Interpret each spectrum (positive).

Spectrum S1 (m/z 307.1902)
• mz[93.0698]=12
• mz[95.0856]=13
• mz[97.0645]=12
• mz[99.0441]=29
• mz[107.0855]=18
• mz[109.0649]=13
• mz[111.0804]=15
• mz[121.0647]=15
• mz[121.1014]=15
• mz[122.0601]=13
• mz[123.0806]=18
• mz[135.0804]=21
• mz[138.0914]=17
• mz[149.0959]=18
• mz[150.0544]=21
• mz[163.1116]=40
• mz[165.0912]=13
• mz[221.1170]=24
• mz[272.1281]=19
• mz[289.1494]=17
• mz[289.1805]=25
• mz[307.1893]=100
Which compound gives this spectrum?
Fragment formulas: 289.1805 C18H25O3+, 163.1116 C11H15O+, 99.0441 C5H7O2+. Ion formula C18H27O4+; adduct and structure open. tR 212 s.

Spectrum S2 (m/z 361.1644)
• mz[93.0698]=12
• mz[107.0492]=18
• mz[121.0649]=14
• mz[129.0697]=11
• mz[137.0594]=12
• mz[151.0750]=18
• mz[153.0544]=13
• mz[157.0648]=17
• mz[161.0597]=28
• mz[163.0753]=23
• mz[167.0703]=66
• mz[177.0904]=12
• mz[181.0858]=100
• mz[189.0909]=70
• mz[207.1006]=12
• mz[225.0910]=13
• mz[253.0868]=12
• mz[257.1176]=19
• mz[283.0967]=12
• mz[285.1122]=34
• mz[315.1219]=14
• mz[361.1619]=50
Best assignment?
Main product ions: 189.0909 C12H13O2+, 181.0858 C10H13O3+. Ion formula C20H25O6+; adduct and structure open. tR 213 s.

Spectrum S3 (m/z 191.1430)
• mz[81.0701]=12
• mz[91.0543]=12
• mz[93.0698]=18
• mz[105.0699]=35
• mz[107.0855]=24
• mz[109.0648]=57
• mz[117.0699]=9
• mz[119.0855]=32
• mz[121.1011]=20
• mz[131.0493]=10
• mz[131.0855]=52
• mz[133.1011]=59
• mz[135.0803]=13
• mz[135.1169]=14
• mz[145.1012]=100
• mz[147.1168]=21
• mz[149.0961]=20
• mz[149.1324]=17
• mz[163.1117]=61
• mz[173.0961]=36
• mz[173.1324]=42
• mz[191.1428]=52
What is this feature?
Assigned ions: 163.1117 C11H15O+, 145.1012 C11H13+. Ion formula C13H19O+; adduct and structure open. tR 213 s.

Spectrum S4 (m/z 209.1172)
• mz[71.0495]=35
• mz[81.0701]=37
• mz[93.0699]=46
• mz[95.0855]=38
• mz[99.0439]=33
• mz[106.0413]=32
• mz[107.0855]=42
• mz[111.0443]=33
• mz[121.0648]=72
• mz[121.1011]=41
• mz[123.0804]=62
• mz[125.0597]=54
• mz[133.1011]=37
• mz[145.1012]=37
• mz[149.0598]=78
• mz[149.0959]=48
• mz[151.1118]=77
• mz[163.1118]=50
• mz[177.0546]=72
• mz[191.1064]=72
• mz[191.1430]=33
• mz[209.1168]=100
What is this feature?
Assigned ions: 191.1064 C12H15O2+, 151.1118 C10H15O+, 149.0598 C9H9O2+, 125.0597 C7H9O2+, 123.0804 C8H11O+, 121.0648 C8H9O+. Ion formula C12H17O3+; adduct and structure open. tR 214 s.

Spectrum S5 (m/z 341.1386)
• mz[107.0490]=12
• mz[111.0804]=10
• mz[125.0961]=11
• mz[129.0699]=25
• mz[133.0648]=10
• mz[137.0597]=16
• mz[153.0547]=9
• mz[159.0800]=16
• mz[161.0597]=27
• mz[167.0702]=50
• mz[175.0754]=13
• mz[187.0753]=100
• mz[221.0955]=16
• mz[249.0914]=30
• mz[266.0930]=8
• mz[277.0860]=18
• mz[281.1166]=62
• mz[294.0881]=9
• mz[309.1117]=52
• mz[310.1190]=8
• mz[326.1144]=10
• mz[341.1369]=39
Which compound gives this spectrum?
Assigned ions: 281.1166 C18H17O3+, 187.0753 C12H11O2+. Ion formula C20H21O5+; adduct and structure open. tR 215 s.

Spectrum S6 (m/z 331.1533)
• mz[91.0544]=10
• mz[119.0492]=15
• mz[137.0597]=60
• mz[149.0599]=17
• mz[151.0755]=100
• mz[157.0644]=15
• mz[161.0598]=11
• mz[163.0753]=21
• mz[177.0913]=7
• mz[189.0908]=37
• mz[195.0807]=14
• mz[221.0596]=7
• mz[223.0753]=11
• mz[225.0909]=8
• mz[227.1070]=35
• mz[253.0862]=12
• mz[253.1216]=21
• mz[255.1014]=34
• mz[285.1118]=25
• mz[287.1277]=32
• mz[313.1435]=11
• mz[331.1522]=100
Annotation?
Main product ions: 189.0908 C12H13O2+, 151.0755 C9H11O2+, 137.0597 C8H9O2+. Ion formula C19H23O5+; adduct and structure open. tR 215 s.

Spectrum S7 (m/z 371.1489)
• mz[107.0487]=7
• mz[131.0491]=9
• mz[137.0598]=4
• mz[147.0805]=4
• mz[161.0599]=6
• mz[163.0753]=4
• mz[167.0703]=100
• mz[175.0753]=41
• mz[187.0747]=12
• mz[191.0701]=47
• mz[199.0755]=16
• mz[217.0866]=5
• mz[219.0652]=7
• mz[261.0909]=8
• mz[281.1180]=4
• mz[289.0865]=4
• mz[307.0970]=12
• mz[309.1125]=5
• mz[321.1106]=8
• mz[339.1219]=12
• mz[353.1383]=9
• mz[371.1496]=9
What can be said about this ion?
Ion formula probably C21H23O6+. tR 215 s.

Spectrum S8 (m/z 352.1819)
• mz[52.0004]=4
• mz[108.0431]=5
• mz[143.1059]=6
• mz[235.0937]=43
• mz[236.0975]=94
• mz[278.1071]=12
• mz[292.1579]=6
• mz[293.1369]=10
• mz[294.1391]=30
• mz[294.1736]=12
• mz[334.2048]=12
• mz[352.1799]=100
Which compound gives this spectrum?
No confident match or formula. tR 217 s.

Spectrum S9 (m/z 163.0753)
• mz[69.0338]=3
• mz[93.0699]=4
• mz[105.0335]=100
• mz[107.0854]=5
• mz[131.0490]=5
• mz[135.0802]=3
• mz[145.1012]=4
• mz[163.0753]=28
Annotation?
Peaks explained: 107.0854 C8H11+, 105.0335 C7H5O+. Ion formula C10H11O2+; adduct and structure open. tR 217 s.

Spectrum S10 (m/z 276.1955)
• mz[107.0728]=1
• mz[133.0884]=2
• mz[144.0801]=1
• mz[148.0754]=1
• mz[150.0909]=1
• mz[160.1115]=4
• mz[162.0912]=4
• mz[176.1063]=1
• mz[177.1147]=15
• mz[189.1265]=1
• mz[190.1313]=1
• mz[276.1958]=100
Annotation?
Main product ions: 189.1265 C13H17O+, 176.1063 C11H14NO+, 162.0912 C10H12NO+, 160.1115 C11H14N+, 150.0909 C9H12NO+, 148.0754 C9H10NO+. Ion formula probably C17H26NO2+. tR 218 s.

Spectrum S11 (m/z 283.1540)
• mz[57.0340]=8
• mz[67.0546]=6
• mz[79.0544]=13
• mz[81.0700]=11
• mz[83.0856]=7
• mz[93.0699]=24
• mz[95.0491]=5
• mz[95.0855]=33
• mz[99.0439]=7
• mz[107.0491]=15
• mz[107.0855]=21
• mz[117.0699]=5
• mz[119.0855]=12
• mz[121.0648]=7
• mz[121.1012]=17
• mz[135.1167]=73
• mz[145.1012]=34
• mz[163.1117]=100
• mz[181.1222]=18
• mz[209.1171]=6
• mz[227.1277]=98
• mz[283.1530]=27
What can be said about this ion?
Main product ions: 227.1277 C12H19O4+, 163.1117 C11H15O+, 145.1012 C11H13+, 135.1167 C10H15+, 95.0855 C7H11+, 93.0699 C7H9+. Ion formula C15H23O5+; adduct and structure open. tR 220 s.

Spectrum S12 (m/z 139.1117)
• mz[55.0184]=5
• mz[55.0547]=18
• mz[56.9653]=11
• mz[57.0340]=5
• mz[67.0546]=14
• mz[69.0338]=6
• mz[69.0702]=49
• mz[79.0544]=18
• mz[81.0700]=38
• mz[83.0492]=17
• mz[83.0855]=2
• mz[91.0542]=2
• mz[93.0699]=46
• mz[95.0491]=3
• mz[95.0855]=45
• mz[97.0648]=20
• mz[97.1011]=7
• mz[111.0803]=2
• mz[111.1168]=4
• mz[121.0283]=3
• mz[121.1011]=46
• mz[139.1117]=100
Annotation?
Ion formula C9H15O+; adduct and structure open. tR 224 s.

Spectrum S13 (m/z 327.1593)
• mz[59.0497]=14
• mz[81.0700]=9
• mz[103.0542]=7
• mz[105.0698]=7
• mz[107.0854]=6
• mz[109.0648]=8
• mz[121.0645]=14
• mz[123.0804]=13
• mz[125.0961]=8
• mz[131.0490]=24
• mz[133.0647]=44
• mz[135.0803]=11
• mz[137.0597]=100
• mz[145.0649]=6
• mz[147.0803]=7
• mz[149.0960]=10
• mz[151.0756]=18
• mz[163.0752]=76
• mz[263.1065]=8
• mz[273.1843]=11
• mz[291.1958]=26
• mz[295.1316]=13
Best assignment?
Peaks explained: 163.0752 C10H11O2+, 137.0597 C8H9O2+, 133.0647 C9H9O+. Ion formula C20H23O4+; adduct and structure open. tR 224 s.

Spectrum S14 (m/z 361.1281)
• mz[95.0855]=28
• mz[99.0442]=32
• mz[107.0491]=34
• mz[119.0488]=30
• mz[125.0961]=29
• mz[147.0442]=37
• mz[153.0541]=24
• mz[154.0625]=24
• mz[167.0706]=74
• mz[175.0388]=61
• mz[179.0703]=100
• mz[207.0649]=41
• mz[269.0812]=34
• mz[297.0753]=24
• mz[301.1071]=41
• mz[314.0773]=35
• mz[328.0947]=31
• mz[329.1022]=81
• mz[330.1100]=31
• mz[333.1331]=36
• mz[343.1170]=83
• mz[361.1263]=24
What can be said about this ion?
Assigned ions: 343.1170 C19H19O6+, 329.1022 C18H17O6+, 179.0703 C10H11O3+, 167.0706 C9H11O3+. Ion formula C19H21O7+; adduct and structure open. tR 225 s.

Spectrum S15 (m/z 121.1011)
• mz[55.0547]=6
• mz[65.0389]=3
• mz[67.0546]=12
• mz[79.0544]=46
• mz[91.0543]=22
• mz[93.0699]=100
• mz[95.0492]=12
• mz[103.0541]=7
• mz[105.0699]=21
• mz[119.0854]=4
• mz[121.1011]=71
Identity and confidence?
Assigned ions: 93.0699 C7H9+, 79.0544 C6H7+. Ion formula C9H13+; adduct and structure open. tR 226 s.

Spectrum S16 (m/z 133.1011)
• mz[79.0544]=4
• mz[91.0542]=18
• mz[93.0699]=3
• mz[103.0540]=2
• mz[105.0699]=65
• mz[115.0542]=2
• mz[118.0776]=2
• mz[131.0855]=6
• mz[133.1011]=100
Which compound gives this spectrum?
Assigned ions: 105.0699 C8H9+, 91.0542 C7H7+, 79.0544 C6H7+. Ion formula C10H13+; adduct and structure open. tR 227 s.

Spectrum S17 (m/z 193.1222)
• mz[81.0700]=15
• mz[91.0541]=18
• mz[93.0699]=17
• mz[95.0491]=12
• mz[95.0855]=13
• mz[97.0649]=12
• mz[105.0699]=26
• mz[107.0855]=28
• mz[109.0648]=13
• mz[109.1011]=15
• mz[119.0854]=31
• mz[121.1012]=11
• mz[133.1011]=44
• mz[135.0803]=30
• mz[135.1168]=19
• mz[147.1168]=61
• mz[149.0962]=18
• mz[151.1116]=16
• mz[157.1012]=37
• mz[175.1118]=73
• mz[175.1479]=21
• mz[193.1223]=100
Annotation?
Peaks explained: 175.1118 C12H15O+, 147.1168 C11H15+, 133.1011 C10H13+. Ion formula C12H17O2+; adduct and structure open. tR 227 s.

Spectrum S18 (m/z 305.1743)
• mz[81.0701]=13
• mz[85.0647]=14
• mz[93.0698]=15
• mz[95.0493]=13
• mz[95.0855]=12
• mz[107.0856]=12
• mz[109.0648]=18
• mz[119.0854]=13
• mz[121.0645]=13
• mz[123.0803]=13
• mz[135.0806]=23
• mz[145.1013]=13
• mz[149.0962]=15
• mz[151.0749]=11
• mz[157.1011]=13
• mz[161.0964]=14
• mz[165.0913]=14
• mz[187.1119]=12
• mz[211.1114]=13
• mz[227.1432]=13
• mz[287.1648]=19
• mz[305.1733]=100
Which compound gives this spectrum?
Fragment formulas: 287.1648 C18H23O3+, 135.0806 C9H11O+, 109.0648 C7H9O+, 93.0698 C7H9+. Ion formula C18H25O4+; adduct and structure open. tR 227 s.

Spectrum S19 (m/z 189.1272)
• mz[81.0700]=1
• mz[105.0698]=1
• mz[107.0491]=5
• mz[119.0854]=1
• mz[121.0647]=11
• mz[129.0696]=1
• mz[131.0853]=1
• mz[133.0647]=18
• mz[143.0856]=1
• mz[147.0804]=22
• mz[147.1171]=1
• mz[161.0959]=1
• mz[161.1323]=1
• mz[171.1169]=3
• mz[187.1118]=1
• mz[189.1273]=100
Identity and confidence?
Fragments: 147.0804 C10H11O+, 133.0647 C9H9O+, 121.0647 C8H9O+. Level 3: related to the [M+H-H2O]+ ion of a known compound, Cc1ccc2c(c1)C1(C(C)C)CCC2(C)OO1, with -C2H2 (-26.0157 Da). That gives C13H17O+. The scaffold is a hypothesis. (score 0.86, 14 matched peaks). tR 229 s.

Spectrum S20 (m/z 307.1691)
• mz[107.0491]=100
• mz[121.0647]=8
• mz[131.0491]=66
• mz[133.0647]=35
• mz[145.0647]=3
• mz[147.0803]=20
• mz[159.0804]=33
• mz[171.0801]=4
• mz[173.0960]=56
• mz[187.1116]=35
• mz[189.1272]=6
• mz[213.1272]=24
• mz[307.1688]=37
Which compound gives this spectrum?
Assigned ions: 173.0960 C12H13O+, 133.0647 C9H9O+, 131.0491 C9H7O+, 107.0491 C7H7O+. Ion formula C21H23O2+; adduct and structure open. tR 230 s.

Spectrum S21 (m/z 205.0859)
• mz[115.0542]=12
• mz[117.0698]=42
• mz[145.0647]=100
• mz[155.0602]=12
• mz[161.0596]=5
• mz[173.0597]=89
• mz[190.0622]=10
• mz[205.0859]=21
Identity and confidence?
Peaks explained: 173.0597 C11H9O2+, 145.0647 C10H9O+, 117.0698 C9H9+. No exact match. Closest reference: Sinapyl alcohol, COc1cc(C=CCO)cc(OC)c1O ([M+H-H2O]+ 193.0859), shifted by +12.0000 (+C). Ion formula C12H13O3+. The formula is firmer than the structure. tR 231 s.

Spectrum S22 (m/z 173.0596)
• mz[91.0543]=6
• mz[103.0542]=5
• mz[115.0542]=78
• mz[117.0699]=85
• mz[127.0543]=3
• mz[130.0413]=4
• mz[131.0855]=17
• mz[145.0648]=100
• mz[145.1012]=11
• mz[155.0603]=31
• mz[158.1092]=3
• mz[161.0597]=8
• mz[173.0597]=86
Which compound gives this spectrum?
Assigned ions: 145.0648 C10H9O+, 117.0699 C9H9+, 115.0542 C9H7+, 91.0543 C7H7+. Ion formula C11H9O2+; adduct and structure open. tR 232 s.

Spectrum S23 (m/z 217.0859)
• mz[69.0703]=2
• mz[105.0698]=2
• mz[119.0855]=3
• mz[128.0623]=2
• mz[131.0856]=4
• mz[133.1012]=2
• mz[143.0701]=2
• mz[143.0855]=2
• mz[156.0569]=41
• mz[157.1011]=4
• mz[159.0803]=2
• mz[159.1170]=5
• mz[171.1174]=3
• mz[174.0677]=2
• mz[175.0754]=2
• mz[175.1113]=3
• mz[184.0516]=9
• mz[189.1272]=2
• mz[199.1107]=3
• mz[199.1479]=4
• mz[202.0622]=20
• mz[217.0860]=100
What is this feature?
Fragment formulas: 131.0856 C10H11+, 119.0855 C9H11+. Ion formula C13H13O3+; adduct and structure open. tR 232 s.
Candidates for C13H12O3 [M+H]+, with the chance of each: COc1ccc2ccccc(=O)c2c1OC (in silico), p=0.13; none of these, p=0.87

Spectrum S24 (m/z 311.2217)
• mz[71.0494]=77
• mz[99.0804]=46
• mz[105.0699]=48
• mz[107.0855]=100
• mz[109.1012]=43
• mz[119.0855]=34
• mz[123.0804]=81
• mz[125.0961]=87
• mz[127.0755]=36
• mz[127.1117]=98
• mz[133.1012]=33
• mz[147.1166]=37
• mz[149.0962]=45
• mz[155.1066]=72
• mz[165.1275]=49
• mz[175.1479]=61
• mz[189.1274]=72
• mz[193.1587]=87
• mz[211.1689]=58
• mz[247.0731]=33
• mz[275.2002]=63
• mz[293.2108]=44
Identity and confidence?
Peaks explained: 193.1587 C13H21O+, 127.1117 C8H15O+, 125.0961 C8H13O+, 123.0804 C8H11O+, 107.0855 C8H11+, 71.0494 C4H7O+. Ion formula C18H31O4+; adduct and structure open. tR 233 s.

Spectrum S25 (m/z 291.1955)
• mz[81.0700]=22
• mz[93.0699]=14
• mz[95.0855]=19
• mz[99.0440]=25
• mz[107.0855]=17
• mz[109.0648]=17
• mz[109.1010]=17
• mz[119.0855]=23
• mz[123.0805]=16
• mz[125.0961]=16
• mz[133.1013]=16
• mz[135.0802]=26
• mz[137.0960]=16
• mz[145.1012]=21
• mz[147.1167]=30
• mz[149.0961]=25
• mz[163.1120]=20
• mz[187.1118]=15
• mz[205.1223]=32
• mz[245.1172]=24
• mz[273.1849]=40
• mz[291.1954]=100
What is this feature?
Ion formula C18H27O3+; adduct and structure open. tR 233 s.

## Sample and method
Source given for the study: environmental samples
Acquired on: Q Exactive
Method: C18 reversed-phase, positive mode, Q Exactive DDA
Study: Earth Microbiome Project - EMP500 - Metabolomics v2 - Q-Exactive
